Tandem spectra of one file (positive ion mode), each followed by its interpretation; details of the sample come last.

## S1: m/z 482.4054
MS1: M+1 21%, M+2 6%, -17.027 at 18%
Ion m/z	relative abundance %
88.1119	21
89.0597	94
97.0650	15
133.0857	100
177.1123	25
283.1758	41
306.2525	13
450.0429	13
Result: Ion formula C25H56NO7+; adduct and structure open. Likely class: Organooxygen compounds. Estimated probability 0.98. It comes off at 1086 s. CE 30.
Assigned peaks: m/z 97.0650 C6H9O+

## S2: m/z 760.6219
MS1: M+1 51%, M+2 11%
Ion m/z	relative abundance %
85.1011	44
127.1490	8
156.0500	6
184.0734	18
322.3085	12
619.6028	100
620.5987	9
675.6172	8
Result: Ion formula C43H87NO7P+; adduct and structure open. Likely class: Glycerophospholipids. Estimated probability 0.97. It comes off at 1086 s. CE 30.
Assigned peaks: m/z 619.6028 C41H79O3+ | m/z 184.0734 C5H15NO4P+ | m/z 85.1011 C6H13+

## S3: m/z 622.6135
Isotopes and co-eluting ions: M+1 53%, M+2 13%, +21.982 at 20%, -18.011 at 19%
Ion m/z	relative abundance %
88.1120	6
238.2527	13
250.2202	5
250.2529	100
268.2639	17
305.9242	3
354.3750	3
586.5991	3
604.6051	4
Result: Ion C40H80NO3+, likely [M+H]+ of C40H79NO3; structure open. Likely class: Sphingolipids. Estimated probability 0.99. It comes off at 1086 s. CE 30.
Assigned peaks: m/z 268.2639 C17H34NO+ | m/z 250.2529 C17H32N+ | m/z 238.2527 C16H32N+ | m/z 88.1120 C5H14N+

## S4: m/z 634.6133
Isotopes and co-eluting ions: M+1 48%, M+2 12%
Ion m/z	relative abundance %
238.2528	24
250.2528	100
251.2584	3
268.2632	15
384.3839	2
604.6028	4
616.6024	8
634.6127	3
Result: Ion C41H80NO3+, likely [M+H]+ of C41H79NO3; structure open. Likely class: Sphingolipids. Estimated probability 0.99. It comes off at 1086 s. CE 30.
Assigned peaks: m/z 634.6127 C41H80NO3+ precursor | m/z 616.6024 C41H78NO2+ | m/z 268.2632 C17H34NO+ | m/z 250.2528 C17H32N+ | m/z 238.2528 C16H32N+

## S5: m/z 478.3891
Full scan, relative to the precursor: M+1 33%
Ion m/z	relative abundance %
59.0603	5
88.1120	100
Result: Best ion formula, uncertain: C29H52NO4+. Estimated probability 0.76. It comes off at 1081 s. CE 30.
Assigned peaks: m/z 88.1120 C5H14N+

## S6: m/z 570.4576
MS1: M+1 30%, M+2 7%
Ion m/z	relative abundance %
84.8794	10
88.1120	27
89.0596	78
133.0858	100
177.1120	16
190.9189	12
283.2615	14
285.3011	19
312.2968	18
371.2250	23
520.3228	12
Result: Ion formula C29H64NO9+; adduct and structure open. Likely class: Organooxygen compounds. Estimated probability 0.97. It comes off at 1087 s. CE 30.
Assigned peaks: m/z 177.1120 C8H17O4+ | m/z 133.0858 C6H13O3+ | m/z 89.0596 C4H9O2+

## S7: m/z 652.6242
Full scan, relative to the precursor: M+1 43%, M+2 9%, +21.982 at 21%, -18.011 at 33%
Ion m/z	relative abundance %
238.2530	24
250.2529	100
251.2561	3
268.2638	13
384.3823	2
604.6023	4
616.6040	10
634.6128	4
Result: Ion C41H82NO4+, likely [M+H]+ of C41H81NO4; structure open. Likely class: Sphingolipids. Estimated probability 0.99. It comes off at 1084 s. CE 30.
Assigned peaks: m/z 604.6023 C40H78NO2+ | m/z 268.2638 C17H34NO+ | m/z 250.2529 C17H32N+ | m/z 238.2530 C16H32N+

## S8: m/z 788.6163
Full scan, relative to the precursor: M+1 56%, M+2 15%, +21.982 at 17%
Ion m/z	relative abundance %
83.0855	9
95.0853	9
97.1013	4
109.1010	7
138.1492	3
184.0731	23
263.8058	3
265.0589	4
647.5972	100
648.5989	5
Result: Ion formula C44H87NO8P+; adduct and structure open. Likely class: Glycerophospholipids. Estimated probability 1.00. It comes off at 1081 s. CE 30.
Assigned peaks: m/z 647.5972 C42H79O4+ | m/z 184.0731 C5H15NO4P+ | m/z 109.1010 C8H13+ | m/z 97.1013 C7H13+ | m/z 95.0853 C7H11+ | m/z 83.0855 C6H11+

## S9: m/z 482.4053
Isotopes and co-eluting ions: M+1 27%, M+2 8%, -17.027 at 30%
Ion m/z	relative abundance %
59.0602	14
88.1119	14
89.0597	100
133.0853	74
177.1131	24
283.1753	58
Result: Ion C25H56NO7+, likely [M+NH4]+ of C25H52O7; structure open. Likely class: Organooxygen compounds. Estimated probability 0.93. It comes off at 1080 s. CE 30.
Assigned peaks: m/z 283.1753 C12H27O7+
Possible structures for C25H52O7 [M+NH4]+ (probability): 28% CCCCCCCCCCCCCOCCOCCOCCOCCOCCOCCO | 6% CCCCCCCCCCCC(C)OCCOCCOCCOCCOCCOCCO (in silico) | 66% none of these

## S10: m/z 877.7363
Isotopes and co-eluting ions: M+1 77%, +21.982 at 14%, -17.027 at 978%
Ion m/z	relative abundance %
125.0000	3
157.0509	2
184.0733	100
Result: Ion formula C49H102N2O8P+; adduct and structure open. Estimated probability 0.97. It comes off at 1082 s. CE 30.
Assigned peaks: m/z 184.0733 C5H15NO4P+

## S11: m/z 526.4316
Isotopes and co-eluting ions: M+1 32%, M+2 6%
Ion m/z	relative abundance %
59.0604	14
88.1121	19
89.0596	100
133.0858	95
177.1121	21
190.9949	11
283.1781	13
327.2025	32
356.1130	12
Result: Ion C27H60NO8+, likely [M+NH4]+ of C27H56O8; structure open. Likely class: Organooxygen compounds. Estimated probability 0.96. It comes off at 1084 s. CE 30.
Possible structures for C27H56O8 [M+NH4]+ (probability): 19% CCCCCCCCCCCCCOCCOCCOCCOCCOCCOCCOCCO | 10% CCCCCCCCCCCC(C)OCCOCCOCCOCCOCCOCCOCCO (in silico) | 71% none of these

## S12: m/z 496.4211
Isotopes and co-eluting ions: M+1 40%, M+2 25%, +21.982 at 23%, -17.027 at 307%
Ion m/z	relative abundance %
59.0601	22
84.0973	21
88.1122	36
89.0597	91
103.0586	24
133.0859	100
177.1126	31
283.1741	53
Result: Ion formula C26H58NO7+; adduct and structure open. Estimated probability 0.92. It comes off at 1085 s. CE 30.
Assigned peaks: m/z 283.1741 C12H27O7+

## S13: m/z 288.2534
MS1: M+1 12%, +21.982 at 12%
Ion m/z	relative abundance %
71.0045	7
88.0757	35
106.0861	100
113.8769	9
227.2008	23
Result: [M+H]+ of C16H33NO3: Lauryl diethanolamide, CCCCCCCCCCCC(=O)N(CCO)CCO, or an isomer much like it. Likely class: Fatty Acyls. Estimated probability 0.99. It comes off at 1083 s. CE 30.
Assigned peaks: m/z 227.2008 C14H27O2+ | m/z 106.0861 C4H12NO2+ | m/z 88.0757 C4H10NO+
Possible structures for C16H33NO3 [M+H]+ (probability): 16% Lauryl diethanolamide, CCCCCCCCCCCC(=O)N(CCO)CCO | 84% none of these

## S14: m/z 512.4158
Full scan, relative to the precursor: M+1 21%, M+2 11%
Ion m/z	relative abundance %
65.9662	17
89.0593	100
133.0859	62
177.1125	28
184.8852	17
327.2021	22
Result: Ion C26H58NO8+, likely [M+NH4]+ of C26H54O8; structure open. Likely class: Organooxygen compounds. Estimated probability 0.95. It comes off at 1084 s. CE 30.
Assigned peaks: m/z 177.1125 C8H17O4+ | m/z 133.0859 C6H13O3+ | m/z 89.0593 C4H9O2+
Possible structures for C26H54O8 [M+NH4]+ (probability): 30% Dodecylheptaglycol, CCCCCCCCCCCCOCCOCCOCCOCCOCCOCCOCCO | 5% CCCCCCCCCCC(C)OCCOCCOCCOCCOCCOCCOCCO (in silico) | 65% none of these

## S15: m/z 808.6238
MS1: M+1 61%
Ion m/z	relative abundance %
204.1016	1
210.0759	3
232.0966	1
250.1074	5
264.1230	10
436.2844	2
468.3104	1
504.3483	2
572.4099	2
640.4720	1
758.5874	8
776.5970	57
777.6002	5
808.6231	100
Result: No annotation. It comes off at 1082 s. CE 30.

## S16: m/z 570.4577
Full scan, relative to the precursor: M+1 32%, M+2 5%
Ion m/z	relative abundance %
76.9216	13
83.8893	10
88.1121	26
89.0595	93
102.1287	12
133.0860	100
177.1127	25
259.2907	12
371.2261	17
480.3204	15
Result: Ion formula C29H64NO9+; adduct and structure open. Likely class: Organooxygen compounds. Estimated probability 0.97. It comes off at 1081 s. CE 30.
Assigned peaks: m/z 371.2261 C16H35O9+ | m/z 177.1127 C8H17O4+ | m/z 133.0860 C6H13O3+ | m/z 89.0595 C4H9O2+

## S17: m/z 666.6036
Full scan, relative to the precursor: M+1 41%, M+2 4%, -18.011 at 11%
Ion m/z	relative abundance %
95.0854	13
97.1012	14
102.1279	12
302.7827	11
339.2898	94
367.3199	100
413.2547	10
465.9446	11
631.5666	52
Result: Ion formula C41H80NO5+; adduct and structure open. Likely class: Glycerolipids. Estimated probability 1.00. It comes off at 1086 s. CE 30.
Assigned peaks: m/z 631.5666 C41H75O4+ | m/z 367.3199 C23H43O3+ | m/z 97.1012 C7H13+ | m/z 95.0854 C7H11+

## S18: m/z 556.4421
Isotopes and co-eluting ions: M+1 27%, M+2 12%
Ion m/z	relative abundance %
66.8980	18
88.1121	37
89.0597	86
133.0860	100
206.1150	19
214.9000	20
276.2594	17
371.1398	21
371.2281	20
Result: Ion formula C28H62NO9+; adduct and structure open. Likely class: Organooxygen compounds. Estimated probability 0.92. It comes off at 1085 s. CE 30.
Assigned peaks: m/z 133.0860 C6H13O3+ | m/z 89.0597 C4H9O2+

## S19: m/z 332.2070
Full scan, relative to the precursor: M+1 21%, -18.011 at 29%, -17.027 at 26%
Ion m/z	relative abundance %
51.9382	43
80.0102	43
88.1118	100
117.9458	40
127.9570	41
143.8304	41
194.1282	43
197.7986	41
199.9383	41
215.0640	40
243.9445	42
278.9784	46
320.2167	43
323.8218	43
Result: Unknown. It comes off at 1084 s. CE 30.

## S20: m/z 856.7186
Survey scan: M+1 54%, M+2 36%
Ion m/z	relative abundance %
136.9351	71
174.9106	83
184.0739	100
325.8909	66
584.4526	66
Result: Unassigned. It comes off at 1087 s. CE 30.

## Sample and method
Acquired on: Thermo Orbitrap ID-X Tribrid
Sample: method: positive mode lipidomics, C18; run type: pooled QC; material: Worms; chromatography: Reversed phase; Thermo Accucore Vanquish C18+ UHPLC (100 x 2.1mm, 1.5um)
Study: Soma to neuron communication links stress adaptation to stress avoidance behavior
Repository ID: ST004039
